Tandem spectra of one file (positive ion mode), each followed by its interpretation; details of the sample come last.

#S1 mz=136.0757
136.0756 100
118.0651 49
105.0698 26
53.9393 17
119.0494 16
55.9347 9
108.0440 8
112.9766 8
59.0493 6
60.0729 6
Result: The ion is C8H10NO+. (p = 1.00). Observed at 181 s.
Assigned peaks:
- 59.0493 C3H7O+
- 108.0440 C6H6NO+
- 118.0651 C8H8N+
- 119.0494 C8H7O+
- 136.0756 precursor

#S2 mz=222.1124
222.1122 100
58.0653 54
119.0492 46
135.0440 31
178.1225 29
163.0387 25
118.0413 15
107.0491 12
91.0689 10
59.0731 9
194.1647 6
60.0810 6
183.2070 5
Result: The ion is C12H16NO3+. (p = 1.00). Observed at 181 s.
Assigned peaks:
- 58.0653 C3H8N+
- 60.0810 C3H10N+
- 107.0491 C7H7O+
- 118.0413 C8H6O+•
- 119.0492 C8H7O+
- 135.0440 C8H7O2+
- 163.0387 C9H7O3+
- 178.1225 C11H16NO+
- 222.1122 precursor

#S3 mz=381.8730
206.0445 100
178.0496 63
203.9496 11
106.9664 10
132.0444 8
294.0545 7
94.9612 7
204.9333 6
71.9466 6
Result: Unassigned. Observed at 181 s.

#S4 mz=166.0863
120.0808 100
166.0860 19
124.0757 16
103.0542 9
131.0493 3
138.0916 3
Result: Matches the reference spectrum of Phenylalanine. Formula C9H11NO2, ion [M+H]+, structure NC(Cc1ccccc1)C(=O)O. Observed at 182 s.
Assigned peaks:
- 103.0542 C8H7+
- 120.0808 C8H10N+
- 131.0493 C9H7O+
- 166.0860 precursor

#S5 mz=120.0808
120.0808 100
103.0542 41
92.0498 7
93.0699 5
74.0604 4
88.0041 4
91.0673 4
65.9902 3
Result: The ion is C8H10N+. May be an in-source fragment. (p = 1.00). Observed at 182 s.
Assigned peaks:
- 92.0498 C6H6N+
- 93.0699 C7H9+
- 103.0542 C8H7+
- 120.0808 precursor

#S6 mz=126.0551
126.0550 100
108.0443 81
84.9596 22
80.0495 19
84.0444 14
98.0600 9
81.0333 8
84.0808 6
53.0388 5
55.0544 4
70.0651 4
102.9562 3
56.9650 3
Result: Likely formula C6H7NO2 ([M+H]+, ion C6H8NO2+). (p = 0.92). Observed at 183 s.
Assigned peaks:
- 53.0388 C4H5+
- 55.0544 C4H7+
- 70.0651 C4H8N+
- 80.0495 C5H6N+
- 81.0333 C5H5O+
- 84.0444 C4H6NO+
- 98.0600 C5H8NO+
- 108.0443 C6H6NO+
- 126.0550 precursor
Ranked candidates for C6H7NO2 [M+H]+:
- 13% 4-Aminocatechol, Nc1ccc(O)c(O)c1
- 3% 3-aminobenzene-1,2-diol, Nc1cccc(O)c1O
- 3% 4-aminobenzene-1,3-diol, Nc1ccc(O)cc1O
- 81% not listed

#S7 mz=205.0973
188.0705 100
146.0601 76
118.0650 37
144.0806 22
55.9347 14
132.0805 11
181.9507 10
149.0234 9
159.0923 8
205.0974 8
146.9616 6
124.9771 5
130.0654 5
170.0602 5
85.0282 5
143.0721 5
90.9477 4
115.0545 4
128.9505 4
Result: Neutral formula C11H12N2O2 ([M+H]+); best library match Tryptophan, SMILES NC(Cc1c[nH]c2ccccc12)C(=O)O. The spectrum does not separate it from O=C(O)CNCc1c[nH]c2ccccc12. (Organoheterocyclic compounds / Indoles and derivatives). Observed at 183 s.
Assigned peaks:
- 115.0545 C9H7+
- 118.0650 C8H8N+
- 130.0654 C9H8N+
- 132.0805 C9H10N+
- 144.0806 C10H10N+
- 146.0601 C9H8NO+
- 159.0923 C10H11N2+
- 170.0602 C11H8NO+
- 188.0705 C11H10NO2+
- 205.0974 precursor

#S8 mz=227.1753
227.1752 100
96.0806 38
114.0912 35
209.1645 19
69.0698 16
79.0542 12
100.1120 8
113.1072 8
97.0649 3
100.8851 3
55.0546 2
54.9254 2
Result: The ion is C12H23N2O2+. (p = 0.99). Observed at 184 s.
Assigned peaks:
- 55.0546 C4H7+
- 69.0698 C5H9+
- 79.0542 C6H7+
- 96.0806 C6H10N+
- 97.0649 C6H9O+
- 100.1120 C6H14N+
- 113.1072 C6H13N2+
- 114.0912 C6H12NO+
- 209.1645 C12H21N2O+
- 227.1752 precursor

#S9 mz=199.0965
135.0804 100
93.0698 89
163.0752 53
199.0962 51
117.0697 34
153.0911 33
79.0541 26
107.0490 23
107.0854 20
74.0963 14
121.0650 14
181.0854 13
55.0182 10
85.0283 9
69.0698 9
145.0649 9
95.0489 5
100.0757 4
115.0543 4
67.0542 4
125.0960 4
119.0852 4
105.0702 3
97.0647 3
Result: The ion is C10H15O4+. (p = 1.00). Observed at 185 s.
Assigned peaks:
- 55.0182 C3H3O+
- 67.0542 C5H7+
- 69.0698 C5H9+
- 79.0541 C6H7+
- 85.0283 C4H5O2+
- 93.0698 C7H9+
- 95.0489 C6H7O+
- 107.0490 C7H7O+
- 107.0854 C8H11+
- 115.0543 C9H7+
- 117.0697 C9H9+
- 121.0650 C8H9O+
- 135.0804 C9H11O+
- 145.0649 C10H9O+
- 153.0911 C9H13O2+
- 163.0752 C10H11O2+
- 181.0854 C10H13O3+
- 199.0962 precursor

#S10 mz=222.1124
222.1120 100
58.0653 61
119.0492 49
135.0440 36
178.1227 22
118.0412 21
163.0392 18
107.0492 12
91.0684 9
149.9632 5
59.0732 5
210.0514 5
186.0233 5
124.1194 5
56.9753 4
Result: The ion is C12H16NO3+. (p = 1.00). Observed at 185 s.
Assigned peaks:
- 58.0653 C3H8N+
- 107.0492 C7H7O+
- 118.0412 C8H6O+•
- 119.0492 C8H7O+
- 135.0440 C8H7O2+
- 163.0392 C9H7O3+
- 178.1227 C11H16NO+
- 222.1120 precursor

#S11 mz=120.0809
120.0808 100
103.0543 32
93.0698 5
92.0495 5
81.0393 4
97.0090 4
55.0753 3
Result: The ion is C8H10N+. Class: Organonitrogen compounds. May be an in-source fragment. (p = 1.00). Observed at 186 s.
Assigned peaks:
- 92.0495 C6H6N+
- 93.0698 C7H9+
- 103.0543 C8H7+
- 120.0808 precursor

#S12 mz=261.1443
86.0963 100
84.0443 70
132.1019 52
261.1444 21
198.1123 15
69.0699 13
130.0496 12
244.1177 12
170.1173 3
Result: C11H20N2O5, seen as [M+H]+. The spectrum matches gamma-Glutamylleucine, CC(C)CC(N=C(O)CCC(N)C(=O)O)C(=O)O (MSI level 2). No standard was run, so an isomer is possible. Observed at 186 s.
Assigned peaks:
- 84.0443 C4H6NO+
- 86.0963 C5H12N+
- 130.0496 C5H8NO3+
- 132.1019 C6H14NO2+
- 170.1173 C9H16NO2+
- 198.1123 C10H16NO3+
- 244.1177 C11H18NO5+
- 261.1444 precursor

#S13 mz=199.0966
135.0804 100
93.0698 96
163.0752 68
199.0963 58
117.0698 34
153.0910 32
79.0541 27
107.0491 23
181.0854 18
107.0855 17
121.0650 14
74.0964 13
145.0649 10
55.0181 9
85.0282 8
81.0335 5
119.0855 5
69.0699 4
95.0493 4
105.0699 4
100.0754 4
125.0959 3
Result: The ion is C10H15O4+. (p = 1.00). Observed at 188 s.
Assigned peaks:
- 55.0181 C3H3O+
- 69.0699 C5H9+
- 79.0541 C6H7+
- 81.0335 C5H5O+
- 85.0282 C4H5O2+
- 93.0698 C7H9+
- 107.0491 C7H7O+
- 107.0855 C8H11+
- 117.0698 C9H9+
- 119.0855 C9H11+
- 121.0650 C8H9O+
- 135.0804 C9H11O+
- 145.0649 C10H9O+
- 153.0910 C9H13O2+
- 163.0752 C10H11O2+
- 181.0854 C10H13O3+
- 199.0963 precursor

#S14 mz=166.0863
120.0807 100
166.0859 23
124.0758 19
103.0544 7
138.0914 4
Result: Level 2: Phenylalanine | C9H11NO2 | [M+H]+ | NC(Cc1ccccc1)C(=O)O Regioisomers cannot be ruled out by MS2. Observed at 189 s.
Assigned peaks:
- 103.0544 C8H7+
- 120.0807 C8H10N+
- 166.0859 precursor

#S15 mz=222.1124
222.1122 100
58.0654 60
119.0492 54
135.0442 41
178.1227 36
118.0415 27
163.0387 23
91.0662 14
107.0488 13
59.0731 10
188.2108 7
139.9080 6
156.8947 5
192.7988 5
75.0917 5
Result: The ion is C12H16NO3+. (p = 1.00). Observed at 189 s.
Assigned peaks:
- 58.0654 C3H8N+
- 107.0488 C7H7O+
- 118.0415 C8H6O+•
- 119.0492 C8H7O+
- 135.0442 C8H7O2+
- 163.0387 C9H7O3+
- 178.1227 C11H16NO+
- 222.1122 precursor

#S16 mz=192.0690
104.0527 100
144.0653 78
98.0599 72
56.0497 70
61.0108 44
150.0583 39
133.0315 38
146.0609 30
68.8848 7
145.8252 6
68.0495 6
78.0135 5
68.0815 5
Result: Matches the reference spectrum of N-acetyl-dl-methionine. Formula C7H13NO3S, ion [M+H]+, structure CSCCC(N=C(C)O)C(=O)O. The spectrum does not separate it from CCCC(=O)NC(CS)C(=O)O. Observed at 190 s.
Assigned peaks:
- 56.0497 C3H6N+
- 61.0108 C2H5S+
- 98.0599 C5H8NO+
- 104.0527 C4H10NS+
- 133.0315 C5H9O2S+
- 144.0653 C6H10NO3+
- 150.0583 C5H12NO2S+

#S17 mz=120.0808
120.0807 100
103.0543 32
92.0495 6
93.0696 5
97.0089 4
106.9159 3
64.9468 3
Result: The ion is C8H10N+. Class: Organonitrogen compounds. May be an in-source fragment. (p = 1.00). Observed at 190 s.
Assigned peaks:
- 92.0495 C6H6N+
- 93.0696 C7H9+
- 103.0543 C8H7+
- 120.0807 precursor

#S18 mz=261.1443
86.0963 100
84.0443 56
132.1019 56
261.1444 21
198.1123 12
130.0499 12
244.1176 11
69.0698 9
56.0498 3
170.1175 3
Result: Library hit: gamma-Glutamylleucine; C11H20N2O5; [M+H]+; CC(C)CC(N=C(O)CCC(N)C(=O)O)C(=O)O. No standard was run, so an isomer is possible. Observed at 190 s.
Assigned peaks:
- 56.0498 C3H6N+
- 84.0443 C4H6NO+
- 86.0963 C5H12N+
- 130.0499 C5H8NO3+
- 132.1019 C6H14NO2+
- 170.1175 C9H16NO2+
- 198.1123 C10H16NO3+
- 244.1176 C11H18NO5+
- 261.1444 precursor

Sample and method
Source: Mus musculus
MS platform: Q Exactive
Preparation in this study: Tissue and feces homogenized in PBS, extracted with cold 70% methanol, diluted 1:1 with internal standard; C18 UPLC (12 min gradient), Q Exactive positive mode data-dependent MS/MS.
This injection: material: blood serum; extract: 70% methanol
Study: BAAT knockout mouse metabolome
MassIVE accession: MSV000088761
